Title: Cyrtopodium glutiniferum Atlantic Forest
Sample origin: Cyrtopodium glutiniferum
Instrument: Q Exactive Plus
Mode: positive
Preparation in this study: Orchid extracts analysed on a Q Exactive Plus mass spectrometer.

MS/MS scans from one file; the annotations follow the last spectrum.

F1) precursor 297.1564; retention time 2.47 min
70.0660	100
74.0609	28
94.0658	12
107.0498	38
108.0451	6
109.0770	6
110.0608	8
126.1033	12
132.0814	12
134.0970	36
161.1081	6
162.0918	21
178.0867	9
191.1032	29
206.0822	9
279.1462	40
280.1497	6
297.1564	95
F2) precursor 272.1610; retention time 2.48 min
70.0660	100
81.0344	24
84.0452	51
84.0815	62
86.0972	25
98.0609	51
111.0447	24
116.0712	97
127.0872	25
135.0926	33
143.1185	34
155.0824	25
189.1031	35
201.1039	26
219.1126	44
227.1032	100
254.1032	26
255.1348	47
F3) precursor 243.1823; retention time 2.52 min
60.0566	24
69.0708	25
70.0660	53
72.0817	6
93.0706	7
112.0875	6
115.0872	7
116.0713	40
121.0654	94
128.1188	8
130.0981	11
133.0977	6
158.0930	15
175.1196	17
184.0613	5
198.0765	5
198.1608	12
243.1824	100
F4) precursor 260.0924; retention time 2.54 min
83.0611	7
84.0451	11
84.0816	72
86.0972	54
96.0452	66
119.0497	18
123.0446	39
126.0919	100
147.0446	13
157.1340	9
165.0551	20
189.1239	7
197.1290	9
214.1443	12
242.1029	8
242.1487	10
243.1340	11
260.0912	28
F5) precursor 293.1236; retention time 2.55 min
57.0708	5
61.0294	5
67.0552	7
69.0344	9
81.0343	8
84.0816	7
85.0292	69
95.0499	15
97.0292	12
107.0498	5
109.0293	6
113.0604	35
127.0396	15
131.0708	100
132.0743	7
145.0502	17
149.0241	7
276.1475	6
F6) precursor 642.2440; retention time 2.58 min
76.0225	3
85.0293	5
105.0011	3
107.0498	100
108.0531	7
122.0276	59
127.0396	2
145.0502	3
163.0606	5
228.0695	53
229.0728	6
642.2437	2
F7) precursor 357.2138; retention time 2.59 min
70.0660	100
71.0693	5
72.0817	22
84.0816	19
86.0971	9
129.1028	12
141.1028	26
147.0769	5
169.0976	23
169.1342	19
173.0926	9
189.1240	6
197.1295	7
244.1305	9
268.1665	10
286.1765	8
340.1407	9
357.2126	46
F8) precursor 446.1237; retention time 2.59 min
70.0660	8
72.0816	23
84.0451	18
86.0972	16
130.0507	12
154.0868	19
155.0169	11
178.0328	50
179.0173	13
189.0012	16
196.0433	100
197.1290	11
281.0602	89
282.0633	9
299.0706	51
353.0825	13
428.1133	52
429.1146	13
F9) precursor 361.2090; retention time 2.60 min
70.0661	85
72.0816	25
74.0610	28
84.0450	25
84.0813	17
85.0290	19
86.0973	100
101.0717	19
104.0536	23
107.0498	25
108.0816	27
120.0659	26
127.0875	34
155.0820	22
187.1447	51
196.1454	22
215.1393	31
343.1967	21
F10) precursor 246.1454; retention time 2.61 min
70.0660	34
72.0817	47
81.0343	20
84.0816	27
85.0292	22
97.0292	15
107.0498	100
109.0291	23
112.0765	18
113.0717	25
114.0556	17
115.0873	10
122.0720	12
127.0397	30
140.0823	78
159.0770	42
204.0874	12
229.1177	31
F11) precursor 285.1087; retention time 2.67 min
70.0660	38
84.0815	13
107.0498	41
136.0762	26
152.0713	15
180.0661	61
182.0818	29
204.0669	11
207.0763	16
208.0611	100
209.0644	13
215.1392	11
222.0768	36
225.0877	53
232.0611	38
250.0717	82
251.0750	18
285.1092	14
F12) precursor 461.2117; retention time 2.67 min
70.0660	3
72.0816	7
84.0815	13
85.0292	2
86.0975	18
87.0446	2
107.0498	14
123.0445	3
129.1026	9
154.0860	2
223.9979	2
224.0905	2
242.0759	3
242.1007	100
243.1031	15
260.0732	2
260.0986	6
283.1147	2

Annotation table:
F1 (297.1564): Tentative composition C13H21N4O4+. Estimated probability 0.56.
Peak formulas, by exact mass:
- 70.0660 C4H8N+
- 74.0609 C3H8NO+
- 94.0658 C6H8N+
- 107.0498 C7H7O+
- 108.0451 C6H6NO+
- 109.0770 C6H9N2+
- 110.0608 C6H8NO+
- 126.1033 C6H12N3+
- 132.0814 C9H10N+
- 134.0970 C9H12N+
- 161.1081 C10H13N2+
- 162.0918 C10H12NO+
- 178.0867 C10H12NO2+
- 191.1032 C7H15N2O4+
- 206.0822 C11H12NO3+
- 279.1462 C13H19N4O3+
- 297.1564 C13H21N4O4+ (precursor)
Candidates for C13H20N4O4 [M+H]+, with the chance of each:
- CNC(=N)NCCCC(C(=O)O)n1c(C=O)ccc1CO (in silico): 13%
- something else: 87%
F2 (272.1610): The ion is C12H22N3O4+.
Peak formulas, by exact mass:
- 70.0660 C4H8N+
- 81.0344 C5H5O+
- 84.0452 C4H6NO+
- 84.0815 C5H10N+
- 86.0972 C5H12N+
- 98.0609 C5H8NO+
- 111.0447 C6H7O2+
- 116.0712 C5H10NO2+
- 127.0872 C6H11N2O+
- 135.0926 C8H11N2+
- 143.1185 C7H15N2O+
- 155.0824 C7H11N2O2+
- 189.1031 C11H13N2O+
- 201.1039 C12H13N2O+
- 227.1032 C10H15N2O4+
- 255.1348 C12H19N2O4+
F3 (243.1823): Ion C11H23N4O2+, likely [M+H]+ of C11H22N4O2; structure open. Likely class: Carboxylic acids and derivatives. Estimated probability 0.94.
Peak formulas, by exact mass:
- 69.0708 C5H9+
- 70.0660 C4H8N+
- 72.0817 C4H10N+
- 93.0706 C7H9+
- 112.0875 C5H10N3+
- 115.0872 C5H11N2O+
- 116.0713 C5H10NO2+
- 121.0654 C8H9O+
- 128.1188 C6H14N3+
- 130.0981 C5H12N3O+
- 133.0977 C5H13N2O2+
- 158.0930 C6H12N3O2+
- 175.1196 C6H15N4O2+
- 198.1608 C10H20N3O+
- 243.1824 C11H23N4O2+ (precursor)
Candidates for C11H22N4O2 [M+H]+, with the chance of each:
- CC(C)=CCN=C(N)NCCCC(N)C(=O)O: 50%
- CC(C)=CCN(CCCC(N)C(=O)O)C(=N)N (in silico): 3%
- something else: 47%
F4 (260.0924): C14H14NO4+ fits the precursor and fragments; [M+H]+ of C14H13NO4. Structure not assigned.
Peak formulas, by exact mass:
- 84.0451 C4H6NO+
- 96.0452 C5H6NO+
- 119.0497 C8H7O+
- 123.0446 C7H7O2+
- 147.0446 C9H7O2+
- 165.0551 C9H9O3+
- 260.0912 C14H14NO4+ (precursor)
F5 (293.1236): The ion is C12H21O8+.
Peak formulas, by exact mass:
- 57.0708 C4H9+
- 61.0294 C2H5O2+
- 67.0552 C5H7+
- 69.0344 C4H5O+
- 81.0343 C5H5O+
- 85.0292 C4H5O2+
- 95.0499 C6H7O+
- 97.0292 C5H5O2+
- 107.0498 C7H7O+
- 109.0293 C6H5O2+
- 113.0604 C6H9O2+
- 127.0396 C6H7O3+
- 131.0708 C6H11O3+
- 145.0502 C6H9O4+
- 149.0241 C8H5O3+
F6 (642.2440): Unknown.
F7 (357.2138): Ion C16H29N4O5+, likely [M+H]+ of C16H28N4O5; structure open. Likely class: Polypeptides. Estimated probability 0.96.
Peak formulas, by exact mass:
- 70.0660 C4H8N+
- 72.0817 C4H10N+
- 84.0816 C5H10N+
- 86.0971 C5H12N+
- 129.1028 C6H13N2O+
- 141.1028 C7H13N2O+
- 147.0769 C5H11N2O3+
- 169.0976 C8H13N2O2+
- 169.1342 C9H17N2O+
- 173.0926 C7H13N2O3+
- 189.1240 C8H17N2O3+
- 197.1295 C10H17N2O2+
- 244.1305 C10H18N3O4+
- 268.1665 C13H22N3O3+
- 357.2126 C16H29N4O5+ (precursor)
Candidates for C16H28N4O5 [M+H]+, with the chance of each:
- CC(N)C(=O)N1CCCC1C(=O)NC(C(=O)NC(C)C(=O)O)C(C)C (in silico): 19%
- something else: 81%
F8 (446.1237): Ion C17H24N3O9S+, likely [M+H]+ of C17H23N3O9S; structure open. Likely class: Carboxylic acids and derivatives.
Peak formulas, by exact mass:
- 70.0660 C4H8N+
- 72.0816 C4H10N+
- 84.0451 C4H6NO+
- 86.0972 C5H12N+
- 130.0507 C5H8NO3+
- 154.0868 C8H12NO2+
- 155.0169 C7H7O2S+
- 178.0328 C9H8NOS+
- 179.0173 C9H7O2S+
- 196.0433 C9H10NO2S+
- 197.1290 C10H17N2O2+
- 281.0602 C12H13N2O4S+
- 299.0706 C12H15N2O5S+
- 353.0825 C15H17N2O6S+
F9 (361.2090): Ion C15H29N4O6+, likely [M+H]+ of C15H28N4O6; structure open.
Peak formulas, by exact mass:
- 70.0661 C4H8N+
- 72.0816 C4H10N+
- 74.0610 C3H8NO+
- 84.0450 C4H6NO+
- 84.0813 C5H10N+
- 85.0290 C4H5O2+
- 86.0973 C5H12N+
- 101.0717 C4H9N2O+
- 107.0498 C7H7O+
- 108.0816 C7H10N+
- 120.0659 C4H10NO3+
- 127.0875 C6H11N2O+
- 155.0820 C7H11N2O2+
- 187.1447 C9H19N2O2+
- 196.1454 C10H18N3O+
F10 (246.1454): Ion C10H20N3O4+, likely [M+H]+ of C10H19N3O4; structure open. Likely class: Carboxylic acids and derivatives.
Peak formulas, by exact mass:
- 70.0660 C4H8N+
- 72.0817 C4H10N+
- 81.0343 C5H5O+
- 84.0816 C5H10N+
- 85.0292 C4H5O2+
- 97.0292 C5H5O2+
- 107.0498 C7H7O+
- 109.0291 C6H5O2+
- 112.0765 C6H10NO+
- 113.0717 C5H9N2O+
- 114.0556 C5H8NO2+
- 115.0873 C5H11N2O+
- 122.0720 C6H8N3+
- 127.0397 C6H7O3+
- 140.0823 C6H10N3O+
- 159.0770 C6H11N2O3+
F11 (285.1087): The ion is C12H17N2O6+. Estimated probability 0.99.
Peak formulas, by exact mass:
- 70.0660 C4H8N+
- 84.0815 C5H10N+
- 107.0498 C7H7O+
- 136.0762 C8H10NO+
- 152.0713 C8H10NO2+
- 180.0661 C9H10NO3+
- 182.0818 C9H12NO3+
- 204.0669 C11H10NO3+
- 208.0611 C10H10NO4+
- 222.0768 C11H12NO4+
- 225.0877 C10H13N2O4+
- 232.0611 C12H10NO4+
- 250.0717 C12H12NO5+
- 285.1092 C12H17N2O6+ (precursor)
F12 (461.2117): The ion is C18H34N2NaO10+. Estimated probability 0.92.
Peak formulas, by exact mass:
- 72.0816 C4H10N+
- 84.0815 C5H10N+
- 86.0975 C5H12N+
- 107.0498 C7H7O+
- 129.1026 C6H13N2O+
- 242.1007 C9H17NNaO5+
- 260.0986 C7H18NO9+
